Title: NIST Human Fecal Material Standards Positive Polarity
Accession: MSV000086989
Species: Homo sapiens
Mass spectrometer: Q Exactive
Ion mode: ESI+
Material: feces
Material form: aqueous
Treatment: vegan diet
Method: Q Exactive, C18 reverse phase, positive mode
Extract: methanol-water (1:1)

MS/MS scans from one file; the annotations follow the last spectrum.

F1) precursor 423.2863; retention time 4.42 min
83.0606 / 11 (C4H7N2+); 95.0856 / 7 (C7H11+); 127.0507 / 8 (C5H7N2O2+); 149.0965 / 8 (C10H13O+); 331.2747 / 9 (C21H35N2O+);
359.2696 / 8 (C22H35N2O2+); 371.2585 / 9; 377.2804 / 84 (C22H37N2O3+); 378.2837 / 19; 423.2859 / 100 (C23H39N2O5+ (precursor))
F2) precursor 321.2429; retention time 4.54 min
81.0701 / 38 (C6H9+); 95.0856 / 32 (C7H11+); 107.0858 / 25 (C8H11+); 109.1014 / 35 (C8H13+); 121.1016 / 57 (C9H13+);
135.1173 / 26 (C10H15+); 189.1644 / 30 (C14H21+); 191.1071 / 28 (C12H15O2+); 191.1800 / 100 (C14H23+); 303.2325 / 51 (C20H31O2+)
F3) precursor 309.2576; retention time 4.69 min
81.0701 / 8 (C6H9+); 107.0857 / 10 (C8H11+); 109.1015 / 8 (C8H13+); 113.0599 / 14; 145.1016 / 50 (C11H13+);
149.1328 / 20 (C11H17+); 201.1643 / 10 (C15H21+); 215.1797 / 8 (C16H23+); 291.1956 / 9; 309.2580 / 100 (C23H33+ (precursor))
F4) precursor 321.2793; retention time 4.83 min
67.0547 / 50 (C5H7+); 81.0701 / 100 (C6H9+); 83.0858 / 22 (C6H11+); 93.0700 / 27 (C7H9+); 95.0856 / 81 (C7H11+);
109.1014 / 54 (C8H13+); 113.0600 / 22; 119.0859 / 23 (C9H11+); 121.1014 / 37 (C9H13+); 133.1017 / 22 (C10H13+)
F5) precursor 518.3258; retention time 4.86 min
60.0814 / 6 (C3H10N+); 83.0857 / 5 (C6H11+); 86.0966 / 17 (C5H12N+); 89.0599 / 5; 91.8876 / 7;
104.1072 / 92 (C5H14NO+); 105.1109 / 5; 125.0003 / 6 (C2H6O4P+); 184.0738 / 100 (C5H15NO4P+); 264.2691 / 11 (C18H34N+)
F6) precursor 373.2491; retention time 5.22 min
90.9767 / 11; 107.0857 / 9 (C8H11+); 131.0496 / 74 (C9H7O+); 161.0599 / 64 (C10H9O2+); 162.0633 / 9;
167.1307 / 18; 227.1068 / 10 (C15H15O2+); 229.1228 / 8 (C15H17O2+); 328.1911 / 100 (C20H26NO3+); 329.1944 / 28
F7) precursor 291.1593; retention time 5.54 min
71.0859 / 42 (C5H11+); 99.0806 / 23 (C6H11O+); 109.1015 / 12 (C8H13+); 113.0598 / 15 (C6H9O2+); 145.0289 / 21 (C9H5O2+);
177.0550 / 100 (C10H9O3+); 178.0583 / 11; 241.1220 / 11 (C16H17O2+); 273.1492 / 13 (C17H21O3+); 291.1592 / 63 (C17H23O4+ (precursor))
F8) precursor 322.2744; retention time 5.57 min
62.0605 / 100 (C2H8NO+); 69.0702 / 16 (C5H9+); 81.0702 / 35 (C6H9+); 83.0857 / 17 (C6H11+); 93.0699 / 17 (C7H9+);
95.0857 / 32 (C7H11+); 107.0858 / 28 (C8H11+); 109.1015 / 25 (C8H13+); 121.1016 / 28 (C9H13+); 163.1483 / 18 (C12H19+)
F9) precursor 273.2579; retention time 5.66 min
69.0703 / 45 (C5H9+); 81.0702 / 83 (C6H9+); 95.0857 / 100 (C7H11+); 107.0858 / 58 (C8H11+); 109.1015 / 86 (C8H13+);
121.1018 / 55 (C9H13+); 135.1174 / 46 (C10H15+); 149.1330 / 60 (C11H17+); 163.1483 / 56 (C12H19+); 273.2581 / 99 (C20H33+ (precursor))
F10) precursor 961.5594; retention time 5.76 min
70.0655 / 100 (C4H8N+); 86.0967 / 23 (C5H12N+); 120.0812 / 48 (C8H10N+); 183.1496 / 81 (C10H19N2O+); 211.1445 / 90;
217.1375 / 39 (C10H21N2OS+); 233.1652 / 27 (C14H21N2O+); 245.1315 / 31; 261.1599 / 17 (C15H21N2O2+); 358.2130 / 56
F11) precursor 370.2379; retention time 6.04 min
69.0703 / 11 (C5H9+); 84.0810 / 17 (C5H10N+); 86.0966 / 81 (C5H12N+); 98.0966 / 26 (C6H12N+); 112.0759 / 20 (C6H10NO+);
131.0495 / 7 (C9H7O+); 135.0445 / 85 (C8H7O2+); 136.0480 / 7; 165.0913 / 7 (C10H13O2+); 370.2382 / 100 (C23H32NO3+ (precursor))
F12) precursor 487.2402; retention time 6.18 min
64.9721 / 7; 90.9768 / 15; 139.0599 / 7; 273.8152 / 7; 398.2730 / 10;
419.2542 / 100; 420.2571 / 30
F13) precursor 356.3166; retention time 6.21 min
67.0547 / 53 (C5H7+); 81.0702 / 62 (C6H9+); 87.0443 / 31 (C4H7O2+); 93.0701 / 33 (C7H9+); 95.0857 / 66 (C7H11+);
109.1015 / 43 (C8H13+); 113.0599 / 35 (C6H9O2+); 121.1015 / 60 (C9H13+); 135.1172 / 29 (C10H15+); 321.2793 / 100 (C21H37O2+)
F14) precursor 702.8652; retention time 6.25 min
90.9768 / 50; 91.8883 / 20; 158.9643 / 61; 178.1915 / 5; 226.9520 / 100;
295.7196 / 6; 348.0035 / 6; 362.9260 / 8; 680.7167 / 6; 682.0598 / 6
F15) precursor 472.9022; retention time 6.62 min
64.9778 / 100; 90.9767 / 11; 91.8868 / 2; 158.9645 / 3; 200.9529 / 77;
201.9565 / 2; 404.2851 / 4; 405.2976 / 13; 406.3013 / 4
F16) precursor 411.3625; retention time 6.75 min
81.0701 / 39 (C6H9+); 95.0857 / 97 (C7H11+); 109.1015 / 100 (C8H13+); 121.1015 / 48 (C9H13+); 133.1016 / 41 (C10H13+);
135.1172 / 48 (C10H15+); 161.1327 / 39 (C12H17+); 175.1486 / 49 (C13H19+); 189.1644 / 46 (C14H21+); 203.1800 / 43 (C15H23+)
F17) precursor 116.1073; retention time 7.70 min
56.0500 / 9 (C3H6N+); 70.0655 / 51 (C4H8N+); 71.0608 / 9; 72.0812 / 28 (C4H10N+); 73.0763 / 12;
74.0968 / 8 (C4H12N+); 81.0701 / 11 (C6H9+); 98.0966 / 100 (C6H12N+); 100.1123 / 21; 116.1073 / 50 (C6H14NO+ (precursor))
F18) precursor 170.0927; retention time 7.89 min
58.0657 / 20 (C3H8N+); 59.0609 / 49 (C2H7N2+); 72.0448 / 19 (C3H6NO+); 72.0812 / 15 (C4H10N+); 83.0607 / 45 (C4H7N2+);
89.0711 / 26 (C3H9N2O+); 99.0918 / 15 (C5H11N2+); 111.0918 / 53 (C6H11N2+); 124.0873 / 100 (C6H10N3+); 125.0712 / 22 (C6H9N2O+)
F19) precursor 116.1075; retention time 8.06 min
56.0501 / 18 (C3H6N+); 70.0656 / 76 (C4H8N+); 71.0608 / 15; 72.0812 / 28 (C4H10N+); 73.0765 / 14;
74.0968 / 12 (C4H12N+); 75.0556 / 12; 85.0399 / 14; 98.0967 / 100 (C6H12N+); 116.1074 / 55 (C6H14NO+ (precursor))
F20) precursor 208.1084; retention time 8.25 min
107.0606 / 13 (C6H7N2+); 124.0874 / 16 (C6H10N3+); 125.0714 / 12 (C6H9N2O+); 148.0873 / 10 (C8H10N3+); 150.0665 / 13 (C7H8N3O+);
165.1139 / 14; 166.0979 / 47 (C8H12N3O+); 167.0819 / 23 (C8H11N2O2+); 190.0981 / 29 (C10H12N3O+); 208.1086 / 100 (C10H14N3O2+ (precursor))

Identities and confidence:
F1 (423.2863): C23H39N2O5+; most likely C23H38N2O5 as [M+H]+. No structure assigned.
F2 (321.2429): C20H33O3+; most likely C20H32O3 as [M+H]+. No structure assigned. Estimated probability 0.82.
F3 (309.2576): Ion formula C23H33+; adduct and structure open. May be an in-source fragment.
F4 (321.2793): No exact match. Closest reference: FA 20:3 ([M+H]+ 307.2632), shifted by +14.0157 (+CH2). Formula C21H36O2, [M+H]+. Likely change: one more CH2 (methylated form or homolog). The scaffold is a hypothesis.
F5 (518.3258): LPC 18:3, C26H48NO7P, [M+H]+; lysophosphatidylcholine by its class-specific fragments.
F6 (373.2491): C22H33N2O3+; most likely C22H32N2O3 as [M+H]+. No structure assigned. Class: Benzodioxoles. Estimated probability 0.94.
F7 (291.1593): Ion formula C17H23O4+; adduct and structure open.
F8 (322.2744): Fragments are those of a N-acylethanolamine. Mass fits NAE 18:3, C20H35NO2, as [M+H]+.
F9 (273.2579): Ion formula C20H33+; adduct and structure open.
F10 (961.5594): C51H77N8O8S+; most likely C51H76N8O8S as [M+H]+. No structure assigned. Estimated probability 0.91.
F11 (370.2379): C23H32NO3+; most likely C23H31NO3 as [M+H]+. No structure assigned. Class: Benzodioxoles. Estimated probability 0.99.
Structure candidates for C23H31NO3 [M+H]+, most likely first: 0.47 O=C(C=CCCCCCCC=Cc1ccc2c(c1)OCO2)N1CCCCC1; 0.53 something else
F12 (487.2402): No annotation.
F13 (356.3166): Ion formula C21H42NO3+; adduct and structure open.
F14 (702.8652): No confident match or formula.
F15 (472.9022): No annotation.
F16 (411.3625): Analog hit: Katonic acid methyl ester | COC(=O)C1(C)CCC2(C)CCC3(C)C(=CCC4C5(C)CCC(O)C(C)(C)C5CCC43C)C2C1 | [M+H-H2O]+ | delta -42.0106 | -C2H2O. Ion formula C29H47O+. Treat the relationship as a lead only.
F17 (116.1073): Ion formula C6H14NO+; adduct and structure open. Estimated probability 1.00.
F18 (170.0927): C7H12N3O2+; most likely C7H11N3O2 as [M+H]+. No structure assigned. Estimated probability 0.77.
Structure candidates, most likely first: 0.06 1-Methyl-L-histidine, Cn1cnc(CC(N)C(=O)O)c1 as [M+H]+; 0.06 3-methylhistidine, C[n+]1c[nH]cc1CC(N)C(=O)O as [M+H]+; 0.04 2-(1H-imidazol-5-ylmethylamino)propanoic acid, CC(NCc1cnc[nH]1)C(=O)O as [M+H]+; 0.84 something else
F19 (116.1075): Ion formula C6H14NO+; adduct and structure open.
F20 (208.1084): Ion formula C10H14N3O2+; adduct and structure open. Estimated probability 1.00.
